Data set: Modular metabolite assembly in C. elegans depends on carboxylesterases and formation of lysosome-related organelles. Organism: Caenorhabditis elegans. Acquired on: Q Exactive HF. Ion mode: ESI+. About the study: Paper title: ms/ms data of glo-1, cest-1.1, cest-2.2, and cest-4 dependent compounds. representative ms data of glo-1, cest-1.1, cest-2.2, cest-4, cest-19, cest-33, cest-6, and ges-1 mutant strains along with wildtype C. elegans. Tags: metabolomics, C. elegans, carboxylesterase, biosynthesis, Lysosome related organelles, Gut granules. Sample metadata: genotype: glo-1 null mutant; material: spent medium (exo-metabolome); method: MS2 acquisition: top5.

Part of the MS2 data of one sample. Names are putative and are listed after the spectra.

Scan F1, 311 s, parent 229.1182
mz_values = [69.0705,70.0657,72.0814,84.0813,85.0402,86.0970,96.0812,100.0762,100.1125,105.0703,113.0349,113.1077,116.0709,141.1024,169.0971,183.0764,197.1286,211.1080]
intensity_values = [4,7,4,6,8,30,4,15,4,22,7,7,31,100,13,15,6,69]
assignment = ["","C4H8N+","C4H10N+","C5H10N+","C3H5N2O+","C5H12N+","","C5H10NO+","","C8H9+","C4H5N2O2+","C6H13N2+","C5H10NO2+","C7H13N2O+ (loss of C3H4O3)","C8H13N2O2+ (loss of C2H4O2)","C8H11N2O3+ (loss of C2H6O)","","C10H15N2O3+ (loss of H2O)"]
Scan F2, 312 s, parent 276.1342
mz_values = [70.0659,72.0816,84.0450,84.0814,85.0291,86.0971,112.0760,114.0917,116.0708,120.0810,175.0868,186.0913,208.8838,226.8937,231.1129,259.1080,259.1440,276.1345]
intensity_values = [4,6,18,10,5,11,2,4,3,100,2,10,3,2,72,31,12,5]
assignment = ["","C4H10N+","C4H6NO+","C5H10N+","C4H5O2+","C5H12N+","","","","C8H10N+","","C12H12NO+ (loss of C2H6N2O2)","","","C13H15N2O2+ (loss of CH3NO)","C14H15N2O3+ (loss of NH3)","","C14H18N3O3+ (precursor)"]
Scan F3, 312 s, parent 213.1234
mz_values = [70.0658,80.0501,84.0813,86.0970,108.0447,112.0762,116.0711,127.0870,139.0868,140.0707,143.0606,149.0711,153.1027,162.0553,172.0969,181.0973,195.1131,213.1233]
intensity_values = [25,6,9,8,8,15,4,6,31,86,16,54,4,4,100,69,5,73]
assignment = ["C4H8N+","C5H6N+","C5H10N+","C5H12N+","C6H6NO+","C6H10NO+","C5H10NO2+ (loss of C5H7NO)","C6H11N2O+ (loss of C4H6O2)","C7H11N2O+ (loss of C3H6O2)","C7H10NO2+ (loss of C3H7NO)","C9H7N2+ (loss of CH10O3)","C8H9N2O+ (loss of C2H8O2)","C8H13N2O+ (loss of C2H4O2)","","C8H14NO3+ (loss of C2H3N)","C9H13N2O2+ (loss of CH4O)","C10H15N2O2+ (loss of H2O)","C10H17N2O3+ (precursor)"]
Scan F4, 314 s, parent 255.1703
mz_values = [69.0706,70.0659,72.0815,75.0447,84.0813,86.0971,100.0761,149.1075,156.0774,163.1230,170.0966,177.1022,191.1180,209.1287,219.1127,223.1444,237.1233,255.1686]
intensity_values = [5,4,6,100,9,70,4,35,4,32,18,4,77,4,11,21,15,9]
assignment = ["C5H9+","","C4H10N+","C3H7O2+","C5H10N+","C5H12N+","","C9H13N2+","","C10H15N2+ (loss of C3H8O3)","C12H12N+ (loss of CH11NO3)","","C11H15N2O+ (loss of C2H8O2)","C11H17N2O2+ (loss of C2H6O)","","C12H19N2O2+ (loss of CH4O)","","C13H23N2O3+ (precursor)"]
Scan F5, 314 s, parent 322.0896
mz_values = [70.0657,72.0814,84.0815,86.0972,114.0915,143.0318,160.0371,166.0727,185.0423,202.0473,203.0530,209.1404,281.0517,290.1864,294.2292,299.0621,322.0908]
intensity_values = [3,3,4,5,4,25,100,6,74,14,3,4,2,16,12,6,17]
assignment = ["","","","C5H12N+","C6H12NO+","C4H8NaO4+","C7H7NNaO2+","","C6H10NaO5+","C8H10O6+•","","","","","","","C13H17NNaO7+ (precursor)"]

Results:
F1 (229.1182): Ion C10H17N2O4+, likely [M+H]+ of C10H16N2O4; structure open.
Possible structures for C10H16N2O4 [M+H]+ (probability): CC(C)CC1NC(=O)C(CC(=O)O)NC1=O (0.23); none of these (0.77)
F2 (276.1342): The ion is C14H18N3O3+.
Possible structures for C14H17N3O3 [M+H]+ (probability): Cyclo(S-Phe-S-Gln), NC(=O)CCC1NC(=O)C(Cc2ccccc2)NC1=O (0.30); none of these (0.70)
F3 (213.1234): The ion is C10H17N2O3+. (p = 0.99)
F4 (255.1703): The ion is C13H23N2O3+. (p = 0.96)
F5 (322.0896): Ion C13H17NNaO7+, likely [M+Na]+ of C13H17NO7; structure open. (p = 0.96).
Possible structures for C13H17NO7 [M+Na]+ (probability): anthraniloyl-O-glucose, Nc1ccccc1C(=O)OC1OC(CO)C(O)C(O)C1O (0.26); O=C(O)c1ccccc1NC1OC(CO)C(O)C(O)C1O (0.07); none of these (0.67)
